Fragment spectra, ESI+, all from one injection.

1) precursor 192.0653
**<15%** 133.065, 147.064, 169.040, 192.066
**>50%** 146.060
Main product ions: 146.060 C9H8NO+, 133.065 C9H9O+. Ion C10H10NO3+, likely [M+H]+ of C10H9NO3; structure open. (p = 0.97). Observed at 1.5 min.
Structure candidates for C10H9NO3 [M+H]+, most likely first: 0.22 (2-oxo-2,3-dihydro-1H-indol-3-yl)acetic acid, O=C(O)CC1C(O)=Nc2ccccc21; 0.06 3-oxo-2,4-dihydro-1H-quinoline-2-carboxylic acid, O=C(O)C1Nc2ccccc2CC1=O; 0.03 2-oxo-1,2,3,4-tetrahydroquinoline-4-carboxylic acid, O=C(O)C1CC(O)=Nc2ccccc21; 0.03 5-hydroxyindole-3-acetic acid, O=C(O)Cc1c[nH]c2ccc(O)cc12; 0.66 something else

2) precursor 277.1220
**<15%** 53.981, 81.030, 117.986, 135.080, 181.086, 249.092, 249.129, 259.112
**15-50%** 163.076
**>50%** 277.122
Peaks explained: 259.112 C19H15O+, 249.129 C18H17O+, 249.092 C17H13O2+, 163.076 C10H11O2+, 135.080 C9H11O+. Tentative composition C19H17O2+. (p = 0.71). Observed at 3.1 min.

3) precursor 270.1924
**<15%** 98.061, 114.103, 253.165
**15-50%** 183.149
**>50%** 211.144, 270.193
Main product ions: 211.144 C11H19N2O2+, 183.149 C10H19N2O+. Ion C12H24N5O2+, likely [M+H]+ of C12H23N5O2; structure open. Class: Carboxylic acids and derivatives. (p = 0.96). Observed at 0.7 min.
Structure candidates for C12H23N5O2 [M+H]+, most likely first: 0.44 cyclo(L-Leu-Arg), CC(C)CC1NC(=O)C(CCCNC(=N)N)NC1=O; 0.07 CCC(C)C1NC(=O)C(CCCNC(=N)N)NC1=O (in silico); 0.49 something else

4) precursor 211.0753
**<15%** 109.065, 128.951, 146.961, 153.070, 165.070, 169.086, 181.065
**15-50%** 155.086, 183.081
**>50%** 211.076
Composition C14H11O2+; not identified further. (p = 0.96). Observed at 2.5 min.

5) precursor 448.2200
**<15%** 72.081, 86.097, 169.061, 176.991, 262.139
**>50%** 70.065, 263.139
Ion C21H30N5O6+, likely [M+H]+ of C21H29N5O6; structure open. (p = 0.98). Observed at 2.4 min.
Structure candidates for C21H29N5O6 [M+H]+, most likely first: 0.13 CC(NC(=O)C(N)CC(N)=O)C(=O)N1CCCC1C(=O)NC(Cc1ccccc1)C(=O)O (in silico); 0.10 NCC(=O)NC(CCC(N)=O)C(=O)N1CCCC1C(=O)NC(Cc1ccccc1)C(=O)O; 0.77 something else

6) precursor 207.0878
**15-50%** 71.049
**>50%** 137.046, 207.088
Fragments: 137.046 C5H5N4O+, 71.049 C4H7O+. Ion C9H11N4O2+, likely [M+H]+ of C9H10N4O2; structure open. (p = 0.95). Observed at 0.5 min.
Structure candidates for C9H10N4O2 [M+H]+, most likely first: 0.13 CC(=O)CCn1cnc2c(=O)[nH]cnc21 (in silico); 0.07 CC(=O)CCn1cnc2nc[nH]c(=O)c21 (in silico); 0.04 9-(oxolan-2-yl)-1H-purin-6-one, O=c1[nH]cnc2c1ncn2C1CCCO1; 0.76 something else

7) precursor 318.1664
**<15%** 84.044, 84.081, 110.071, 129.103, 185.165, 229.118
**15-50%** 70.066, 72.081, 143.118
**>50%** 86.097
Assigned ions: 86.097 C5H12N+, 72.081 C4H10N+, 70.066 C4H8N+. Ion C13H24N3O6+, likely [M+H]+ of C13H23N3O6; structure open. Class: Polypeptides. (p = 0.96). Observed at 0.5 min.

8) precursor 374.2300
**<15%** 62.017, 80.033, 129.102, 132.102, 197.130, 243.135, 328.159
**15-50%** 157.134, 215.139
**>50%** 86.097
Fragment formulas: 243.135 C11H19N2O4+, 215.139 C10H19N2O3+, 157.134 C8H17N2O+, 132.102 C6H14NO2+, 129.102 C6H13N2O+, 86.097 C5H12N+. Ion C17H32N3O6+, likely [M+H]+ of C17H31N3O6; structure open. (p = 0.92). Observed at 2.8 min.

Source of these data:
Source: Rattus norvegicus
MS platform: Q Exactive
Preparation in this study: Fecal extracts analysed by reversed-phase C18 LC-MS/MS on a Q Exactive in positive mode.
This injection: material: feces; treatment: control diet; setting: chronic disruption of rhythms
Project: ONR Primary - Rat - fecal
